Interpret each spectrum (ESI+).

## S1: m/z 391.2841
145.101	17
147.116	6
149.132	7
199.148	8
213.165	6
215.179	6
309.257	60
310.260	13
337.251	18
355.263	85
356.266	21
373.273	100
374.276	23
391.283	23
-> 12-Ketolithocholic acid, C24H38O4, [M+H]+, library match (level 2). SMILES CC(CCC(=O)O)C1CCC2C3CCC4CC(O)CCC4(C)C3CC(=O)C12C. RT = 5.0 min.
Peak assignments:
145.101: C11H13+
149.132: C11H17+
199.148: C15H19+
215.179: C16H23+
309.257: C23H33+
337.251: C24H33O+
355.263: C24H35O2+
373.273: C24H37O3+
391.283: precursor

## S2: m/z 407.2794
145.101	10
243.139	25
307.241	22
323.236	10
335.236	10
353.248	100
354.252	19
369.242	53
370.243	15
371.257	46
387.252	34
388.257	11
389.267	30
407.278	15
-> Ion formula C24H39O5+; adduct and structure open. Estimated probability 1.00. RT = 4.4 min.
Peak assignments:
145.101: C11H13+
307.241: C23H31+
323.236: C23H31O+
335.236: C24H31O+
353.248: C24H33O2+
371.257: C24H35O3+
389.267: C24H37O4+
407.278: precursor

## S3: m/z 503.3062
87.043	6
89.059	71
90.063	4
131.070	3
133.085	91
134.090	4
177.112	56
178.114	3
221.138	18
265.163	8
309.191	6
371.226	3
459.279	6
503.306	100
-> C22H46O12, seen as [M+H]+. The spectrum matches undecaethylene glycol, OCCOCCOCCOCCOCCOCCOCCOCCOCCOCCOCCO (MSI level 2). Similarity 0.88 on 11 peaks. RT = 2.8 min.
Peak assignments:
89.059: C4H9O2+ from *CCOCCO
131.070: C6H11O3+
133.085: C6H13O3+ from *CCOCCOCCO
177.112: C8H17O4+ from *CCOCCOCCOCCO
221.138: C10H21O5+ from *CCOCCOCCOCCOCCO
265.163: C12H25O6+ from *CCOCCOCCOCCOCCOCCO
503.306: precursor

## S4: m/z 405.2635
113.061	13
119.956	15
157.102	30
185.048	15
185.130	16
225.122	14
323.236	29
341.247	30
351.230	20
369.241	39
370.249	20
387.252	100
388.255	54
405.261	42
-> Ion formula C24H37O5+; adduct and structure open. Estimated probability 1.00. RT = 4.0 min.
Candidates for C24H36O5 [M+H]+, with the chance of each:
2beta,3beta-Dihydroxy-6-oxo-5alpha-chol-7-en-24-oic acid, CC(CCC(=O)O)C1CCC2C3=CC(=O)C4CC(O)C(O)CC4(C)C3CCC21C: 0.12
3alpha-Hydroxy-1,7-dioxo-5beta-cholan-24-oic Acid, CC(CCC(=O)O)C1CCC2C3C(=O)CC4CC(O)CC(=O)C4(C)C3CCC12C: 0.11
3alpha,11-Dihydroxy-12-oxo-5beta-chol-9(11)-en-24-oic Acid, CC(CCC(=O)O)C1CCC2C3CCC4CC(O)CCC4(C)C3=C(O)C(=O)C12C: 0.05
none of these: 0.72
Peak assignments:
323.236: C23H31O+
341.247: C23H33O2+
351.230: C24H31O2+
369.241: C24H33O3+
370.249: C24H34O3+•
387.252: C24H35O4+
405.261: precursor

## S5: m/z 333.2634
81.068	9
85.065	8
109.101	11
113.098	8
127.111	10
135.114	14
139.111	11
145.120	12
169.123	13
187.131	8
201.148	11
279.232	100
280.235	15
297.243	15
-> Ion C18H37O5+, likely [M+H]+ of C18H36O5; structure open. Estimated probability 0.97. RT = 4.7 min.
Candidates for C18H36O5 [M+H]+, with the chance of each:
10,11,12-trihydroxyoctadecanoic acid, CCCCCCC(O)C(O)C(O)CCCCCCCCC(=O)O: 0.09
9,11,12-trihydroxyoctadecanoic acid, CCCCCCC(O)C(O)CC(O)CCCCCCCC(=O)O: 0.04
9,10,12-trihydroxyoctadecanoic acid, CCCCCCC(O)CC(O)C(O)CCCCCCCC(=O)O: 0.04
Isophloionolic acid, O=C(O)CCCCCCCC(O)C(O)CCCCCCCCO: 0.03
none of these: 0.80
Peak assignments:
85.065: C5H9O+
109.101: C8H13+
127.111: C8H15O+
139.111: C9H15O+
169.123: C10H17O2+
201.148: C11H21O3+
279.232: C18H31O2+
297.243: C18H33O3+

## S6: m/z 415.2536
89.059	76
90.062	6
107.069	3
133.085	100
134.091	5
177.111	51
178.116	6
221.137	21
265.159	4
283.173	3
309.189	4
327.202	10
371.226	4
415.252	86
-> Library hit: Nonaethylene glycol; C18H38O10; [M+H]+; OCCOCCOCCOCCOCCOCCOCCOCCOCCO. RT = 2.6 min.
Peak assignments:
89.059: C4H9O2+ from *CCOCCO
133.085: C6H13O3+ from *CCOCCOCCO
177.111: C8H17O4+ from *CCOCCOCCOCCO
221.137: C10H21O5+ from *CCOCCOCCOCCOCCO
283.173: C12H27O7+ from *OCCOCCOCCOCCOCCOCCO
309.189: C14H29O7+ from *CCOCCOCCOCCOCCOCCOCCO
327.202: C14H31O8+ from *OCCOCCOCCOCCOCCOCCOCCO
371.226: C16H35O9+
415.252: precursor

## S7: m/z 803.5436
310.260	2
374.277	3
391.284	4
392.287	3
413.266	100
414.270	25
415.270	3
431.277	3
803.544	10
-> Ion formula C48H76NaO8+; adduct and structure open. Estimated probability 1.00. RT = 5.0 min

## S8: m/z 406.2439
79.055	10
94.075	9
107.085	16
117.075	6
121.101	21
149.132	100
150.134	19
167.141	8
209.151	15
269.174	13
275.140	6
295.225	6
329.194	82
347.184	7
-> Ion C19H36NO8+, likely [M+NH4]+ of C19H32O8; structure open. Estimated probability 0.94. RT = 5.2 min.
Peak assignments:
107.085: C8H11+
121.101: C9H13+
149.132: C11H17+
269.174: C15H25O4+
295.225: C18H31O3+
329.194: C17H29O6+

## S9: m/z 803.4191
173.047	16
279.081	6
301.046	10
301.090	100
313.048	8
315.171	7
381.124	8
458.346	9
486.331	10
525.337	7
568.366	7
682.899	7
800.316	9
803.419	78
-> Ion formula C41H64NaO14+; adduct and structure open. Estimated probability 0.94. RT = 4.6 min.
Peak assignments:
279.081: C21H11O+
315.171: C21H24NaO+
525.337: C27H50NaO8+
803.419: precursor

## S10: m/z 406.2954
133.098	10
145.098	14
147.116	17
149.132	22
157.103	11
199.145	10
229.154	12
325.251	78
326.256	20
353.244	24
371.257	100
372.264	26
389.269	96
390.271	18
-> Ion C24H40NO4+, likely [M+NH4]+ of C24H36O4; structure open. Likely class: Steroids and steroid derivatives. Estimated probability 0.96. RT = 5.1 min.
Candidates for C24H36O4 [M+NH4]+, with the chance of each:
3,12-Diketocholanic acid, CC(CCC(=O)O)C1CCC2C3CCC4CC(=O)CCC4(C)C3CC(=O)C12C: 0.40
3,7-Diketocholanic acid, CC(CCC(=O)O)C1CCC2C3C(=O)CC4CC(=O)CCC4(C)C3CCC12C: 0.03
none of these: 0.57
Peak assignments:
147.116: C11H15+
149.132: C11H17+
325.251: C23H33O+
371.257: C24H35O3+
372.264: C24H36O3+•
389.269: C24H37O4+

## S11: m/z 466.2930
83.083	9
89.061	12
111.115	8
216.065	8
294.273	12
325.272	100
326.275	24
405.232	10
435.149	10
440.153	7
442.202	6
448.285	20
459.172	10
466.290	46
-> Level 3: LPE 17:1 | C22H44NO7P | [M+H]+. The chain is known only by its carbons and double bonds. RT = 5.7 min.
Peak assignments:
325.272: C20H37O3+
466.290: precursor

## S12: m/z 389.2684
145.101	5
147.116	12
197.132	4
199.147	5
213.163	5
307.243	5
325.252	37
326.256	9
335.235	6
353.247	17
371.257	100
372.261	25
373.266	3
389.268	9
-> Ion formula C24H37O4+; adduct and structure open. Estimated probability 1.00. RT = 5.1 min.
Peak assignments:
145.101: C11H13+
147.116: C11H15+
199.147: C15H19+
213.163: C16H21+
307.243: C23H31+
325.252: C23H33O+
335.235: C24H31O+
353.247: C24H33O2+
371.257: C24H35O3+
389.268: precursor

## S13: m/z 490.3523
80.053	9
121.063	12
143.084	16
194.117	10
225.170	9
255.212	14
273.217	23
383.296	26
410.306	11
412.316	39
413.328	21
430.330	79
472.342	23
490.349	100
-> Ion formula C29H48NO5+; adduct and structure open. Estimated probability 0.90. RT = 4.2 min.
Candidates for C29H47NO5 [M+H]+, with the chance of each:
CC(=O)OC1CC2C3CCC4C(=O)C(O)CCC4(C)C3CCC2(C)C1C(C)C1NCC(C)CC1O: 0.10
none of these: 0.90
Peak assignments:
194.117: C11H16NO2+
383.296: C26H39O2+
410.306: C27H40NO2+
430.330: C27H44NO3+
472.342: C29H46NO4+
490.349: precursor

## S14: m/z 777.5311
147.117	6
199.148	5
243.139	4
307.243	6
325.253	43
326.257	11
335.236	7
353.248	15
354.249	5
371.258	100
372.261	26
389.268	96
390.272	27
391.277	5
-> Ion formula C48H73O8+; adduct and structure open. Likely class: Steroids and steroid derivatives. Estimated probability 1.00. RT = 5.1 min.
Peak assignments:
147.117: C11H15+
199.148: C15H19+
307.243: C23H31+
325.253: C23H33O+
335.236: C24H31O+
353.248: C24H33O2+
371.258: C24H35O3+
389.268: C24H37O4+

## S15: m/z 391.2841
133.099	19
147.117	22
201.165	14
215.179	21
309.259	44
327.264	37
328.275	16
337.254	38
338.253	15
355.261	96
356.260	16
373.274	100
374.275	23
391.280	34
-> Ion formula C24H39O4+; adduct and structure open. Estimated probability 1.00. RT = 4.8 min.
Peak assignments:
147.117: C11H15+
215.179: C16H23+
309.259: C23H33+
328.275: C23H36O+•
337.254: C24H33O+
355.261: C24H35O2+
373.274: C24H37O3+
391.280: precursor

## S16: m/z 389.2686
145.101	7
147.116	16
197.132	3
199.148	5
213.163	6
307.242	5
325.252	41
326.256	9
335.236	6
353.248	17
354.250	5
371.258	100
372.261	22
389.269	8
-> Ion formula C24H37O4+; adduct and structure open. Estimated probability 1.00. RT = 5.1 min.
Peak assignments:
145.101: C11H13+
147.116: C11H15+
199.148: C15H19+
213.163: C16H21+
307.242: C23H31+
325.252: C23H33O+
335.236: C24H31O+
353.248: C24H33O2+
371.258: C24H35O3+
389.269: precursor

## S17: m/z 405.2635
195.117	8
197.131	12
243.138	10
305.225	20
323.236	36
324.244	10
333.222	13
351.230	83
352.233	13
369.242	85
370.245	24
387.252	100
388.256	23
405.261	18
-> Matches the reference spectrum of 3a-7,12-diketo-cholanic-acid. Formula C24H36O5, ion [M+H]+, structure CC(CCC(=O)O)C1CCC2C3C(=O)CC4CC(O)CCC4(C)C3CC(=O)C12C. Stereochemistry is not determined. RT = 4.1 min.
Peak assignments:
195.117: C15H15+
197.131: C15H17+
243.138: C16H19O2+
305.225: C23H29+
323.236: C23H31O+
324.244: C23H32O+•
333.222: C24H29O+
351.230: C24H31O2+
369.242: C24H33O3+
387.252: C24H35O4+
405.261: precursor

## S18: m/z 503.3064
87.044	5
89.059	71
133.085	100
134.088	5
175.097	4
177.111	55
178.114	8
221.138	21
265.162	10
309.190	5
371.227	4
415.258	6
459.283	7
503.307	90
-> [M+H]+ of undecaethylene glycol (C22H46O12); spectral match. OCCOCCOCCOCCOCCOCCOCCOCCOCCOCCOCCO. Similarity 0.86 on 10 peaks. RT = 2.8 min.
Peak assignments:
87.044: C4H7O2+
89.059: C4H9O2+ from *CCOCCO
133.085: C6H13O3+ from *CCOCCOCCO
175.097: C8H15O4+
177.111: C8H17O4+ from *CCOCCOCCOCCO
221.138: C10H21O5+ from *CCOCCOCCOCCOCCO
503.307: precursor

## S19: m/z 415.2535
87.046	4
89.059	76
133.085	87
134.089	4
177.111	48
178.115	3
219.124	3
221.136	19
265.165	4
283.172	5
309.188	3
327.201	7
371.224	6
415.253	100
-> [M+H]+, C18H38O10, OCCOCCOCCOCCOCCOCCOCCOCCOCCO, Nonaethylene glycol [level 2] Regioisomers cannot be ruled out by MS2. RT = 2.6 min.
Peak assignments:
89.059: C4H9O2+ from *CCOCCO
133.085: C6H13O3+ from *CCOCCOCCO
177.111: C8H17O4+ from *CCOCCOCCOCCO
265.165: C12H25O6+ from *CCOCCOCCOCCOCCOCCO
327.201: C14H31O8+ from *OCCOCCOCCOCCOCCOCCOCCO
415.253: precursor

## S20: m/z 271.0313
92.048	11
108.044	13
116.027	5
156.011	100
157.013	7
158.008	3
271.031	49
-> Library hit: sulfamethizole; C9H10N4O2S2; [M+H]+; Cc1nnc(NS(=O)(=O)c2ccc(N)cc2)s1. Isomers are not excluded. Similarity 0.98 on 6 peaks. RT = 2.5 min.
Peak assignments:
92.048: C6H6N+ from *c1ccc(N)cc1
108.044: C6H6NO+
116.027: C3H6N3S+
156.011: C6H6NO2S+ from *S(=O)(=O)c1ccc(N)cc1
271.031: precursor

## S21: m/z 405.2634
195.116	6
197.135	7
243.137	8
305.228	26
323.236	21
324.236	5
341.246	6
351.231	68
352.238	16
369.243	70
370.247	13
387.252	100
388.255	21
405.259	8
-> 3a-7,12-diketo-cholanic-acid, C24H36O5, [M+H]+, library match (level 2). SMILES CC(CCC(=O)O)C1CCC2C3C(=O)CC4CC(O)CCC4(C)C3CC(=O)C12C Isomers are not excluded. RT = 4.1 min.
Peak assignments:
195.116: C15H15+
243.137: C16H19O2+
305.228: C23H29+
323.236: C23H31O+
341.246: C23H33O2+
351.231: C24H31O2+
352.238: C24H32O2+•
369.243: C24H33O3+
387.252: C24H35O4+
405.259: precursor

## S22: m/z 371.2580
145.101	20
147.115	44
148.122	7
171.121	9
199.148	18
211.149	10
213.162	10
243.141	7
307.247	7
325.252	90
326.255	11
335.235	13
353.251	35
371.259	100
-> Ion formula C24H35O3+; adduct and structure open. May be an in-source fragment. Estimated probability 1.00. RT = 5.1 min.
Peak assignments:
145.101: C11H13+
199.148: C15H19+
211.149: C16H19+
213.162: C16H21+
325.252: C23H33O+
335.235: C24H31O+
371.259: precursor

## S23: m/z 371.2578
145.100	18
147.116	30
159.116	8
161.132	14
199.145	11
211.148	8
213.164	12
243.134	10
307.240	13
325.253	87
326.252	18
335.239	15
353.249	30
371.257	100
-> Ion formula C24H35O3+; adduct and structure open. Likely class: Steroids and steroid derivatives. May be an in-source fragment. Estimated probability 1.00. RT = 5.1 min.
Peak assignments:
145.100: C11H13+
147.116: C11H15+
159.116: C12H15+
161.132: C12H17+
211.148: C16H19+
213.164: C16H21+
307.240: C23H31+
325.253: C23H33O+
353.249: C24H33O2+
371.257: precursor

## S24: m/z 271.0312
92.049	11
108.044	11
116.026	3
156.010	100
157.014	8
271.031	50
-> [M+H]+, C9H10N4O2S2, Cc1nnc(NS(=O)(=O)c2ccc(N)cc2)s1, sulfamethizole [level 2] No standard was run, so an isomer is possible. RT = 2.5 min.
Peak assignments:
92.049: C6H6N+ from *c1ccc(N)cc1
108.044: C6H6NO+
156.010: C6H6NO2S+ from *S(=O)(=O)c1ccc(N)cc1
271.031: precursor

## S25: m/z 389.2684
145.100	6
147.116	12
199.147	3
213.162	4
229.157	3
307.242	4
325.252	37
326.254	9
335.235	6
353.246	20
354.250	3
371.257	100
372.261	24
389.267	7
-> Ion formula C24H37O4+; adduct and structure open. Estimated probability 1.00. RT = 5.1 min.
Peak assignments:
145.100: C11H13+
147.116: C11H15+
325.252: C23H33O+
335.235: C24H31O+
353.246: C24H33O2+
371.257: C24H35O3+
389.267: precursor

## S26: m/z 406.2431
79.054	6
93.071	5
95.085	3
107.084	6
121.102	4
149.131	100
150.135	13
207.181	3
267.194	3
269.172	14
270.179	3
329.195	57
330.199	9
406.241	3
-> Ion C19H36NO8+, likely [M+NH4]+ of C19H32O8; structure open. Estimated probability 0.97. RT = 5.2 min.
Peak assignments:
79.054: C6H7+
93.071: C7H9+
149.131: C11H17+
329.195: C17H29O6+
406.241: precursor

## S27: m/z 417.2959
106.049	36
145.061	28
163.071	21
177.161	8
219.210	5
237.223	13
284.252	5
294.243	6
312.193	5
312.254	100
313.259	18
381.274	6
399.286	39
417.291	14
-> Ion C21H41N2O6+, likely [M+H]+ of C21H40N2O6; structure open. Likely class: Carboxylic acids and derivatives. Estimated probability 0.96. RT = 5.6 min.
Candidates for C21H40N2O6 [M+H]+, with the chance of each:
CCCCCCCCCCCCCC(O)CC(=O)NCC(=O)NC(CO)C(=O)O (in silico): 0.20
CC(C)CCCCCCCCCCC(O)CC(=O)NCC(=O)NC(CO)C(=O)O (in silico): 0.04
none of these: 0.76
Peak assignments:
106.049: C3H8NO3+
145.061: C5H9N2O3+
163.071: C5H11N2O4+
219.210: C16H27+
294.243: C18H32NO2+
312.254: C18H34NO3+
381.274: C21H37N2O4+
399.286: C21H39N2O5+
417.291: precursor

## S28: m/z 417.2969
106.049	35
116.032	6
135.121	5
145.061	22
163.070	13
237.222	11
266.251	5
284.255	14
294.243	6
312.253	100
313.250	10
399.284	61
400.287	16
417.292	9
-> Ion C21H41N2O6+, likely [M+H]+ of C21H40N2O6; structure open. Estimated probability 0.97. RT = 5.6 min.
Candidates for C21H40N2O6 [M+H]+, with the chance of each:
CCCCCCCCCCCCCC(O)CC(=O)NCC(=O)NC(CO)C(=O)O (in silico): 0.20
CC(C)CCCCCCCCCCC(O)CC(=O)NCC(=O)NC(CO)C(=O)O (in silico): 0.04
none of these: 0.76
Peak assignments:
106.049: C3H8NO3+
145.061: C5H9N2O3+
163.070: C5H11N2O4+
237.222: C16H29O+
294.243: C18H32NO2+
312.253: C18H34NO3+
399.284: C21H39N2O5+
417.292: precursor

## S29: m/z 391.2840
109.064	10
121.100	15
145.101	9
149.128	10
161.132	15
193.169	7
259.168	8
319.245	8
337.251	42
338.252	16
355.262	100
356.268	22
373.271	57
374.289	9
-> Ion formula C24H39O4+; adduct and structure open. Estimated probability 1.00. RT = 5.0 min.
Peak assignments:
109.064: C7H9O+
145.101: C11H13+
161.132: C12H17+
259.168: C17H23O2+
337.251: C24H33O+
355.262: C24H35O2+
373.271: C24H37O3+

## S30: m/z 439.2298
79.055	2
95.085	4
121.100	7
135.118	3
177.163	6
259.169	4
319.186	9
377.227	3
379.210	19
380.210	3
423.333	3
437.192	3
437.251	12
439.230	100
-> Ion C21H36NaO8+, likely [M+Na]+ of C21H36O8; structure open. Estimated probability 0.94. RT = 5.7 min.
Peak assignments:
95.085: C7H11+
121.100: C9H13+
177.163: C13H21+
319.186: C17H28NaO4+
439.230: precursor

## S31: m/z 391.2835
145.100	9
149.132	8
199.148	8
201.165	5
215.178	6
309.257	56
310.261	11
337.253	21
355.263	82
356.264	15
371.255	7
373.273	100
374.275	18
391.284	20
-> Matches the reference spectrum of 12-Ketolithocholic acid. Formula C24H38O4, ion [M+H]+, structure CC(CCC(=O)O)C1CCC2C3CCC4CC(O)CCC4(C)C3CC(=O)C12C. RT = 5.1 min.
Peak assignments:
145.100: C11H13+
149.132: C11H17+
199.148: C15H19+
215.178: C16H23+
309.257: C23H33+
337.253: C24H33O+
355.263: C24H35O2+
373.273: C24H37O3+
391.284: precursor

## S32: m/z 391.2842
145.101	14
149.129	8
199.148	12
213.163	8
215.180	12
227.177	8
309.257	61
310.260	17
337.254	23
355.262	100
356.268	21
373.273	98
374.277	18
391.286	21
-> Tentative: 12-Ketolithocholic acid (C24H38O4, [M+H]+), CC(CCC(=O)O)C1CCC2C3CCC4CC(O)CCC4(C)C3CC(=O)C12C, or a close isomer. RT = 5.0 min.
Peak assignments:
145.101: C11H13+
199.148: C15H19+
213.163: C16H21+
215.180: C16H23+
309.257: C23H33+
337.254: C24H33O+
355.262: C24H35O2+
373.273: C24H37O3+
391.286: precursor

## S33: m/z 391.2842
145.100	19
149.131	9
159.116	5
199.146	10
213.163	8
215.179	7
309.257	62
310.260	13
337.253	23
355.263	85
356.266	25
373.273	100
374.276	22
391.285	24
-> Level 2: 12-Ketolithocholic acid | C24H38O4 | [M+H]+ | CC(CCC(=O)O)C1CCC2C3CCC4CC(O)CCC4(C)C3CC(=O)C12C No standard was run, so an isomer is possible. RT = 5.0 min.
Peak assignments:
145.100: C11H13+
213.163: C16H21+
215.179: C16H23+
309.257: C23H33+
337.253: C24H33O+
355.263: C24H35O2+
373.273: C24H37O3+
391.285: precursor

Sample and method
Source: Homo sapiens
MS platform: maXis impact HD
Study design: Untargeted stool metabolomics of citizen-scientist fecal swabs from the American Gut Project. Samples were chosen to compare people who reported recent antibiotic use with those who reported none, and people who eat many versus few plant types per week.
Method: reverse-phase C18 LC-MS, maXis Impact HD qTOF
Material: stool (fecal swab)
Extract: 90% ethanol-water
Dataset: American Gut Phase 1 - Metabolomics
Accession: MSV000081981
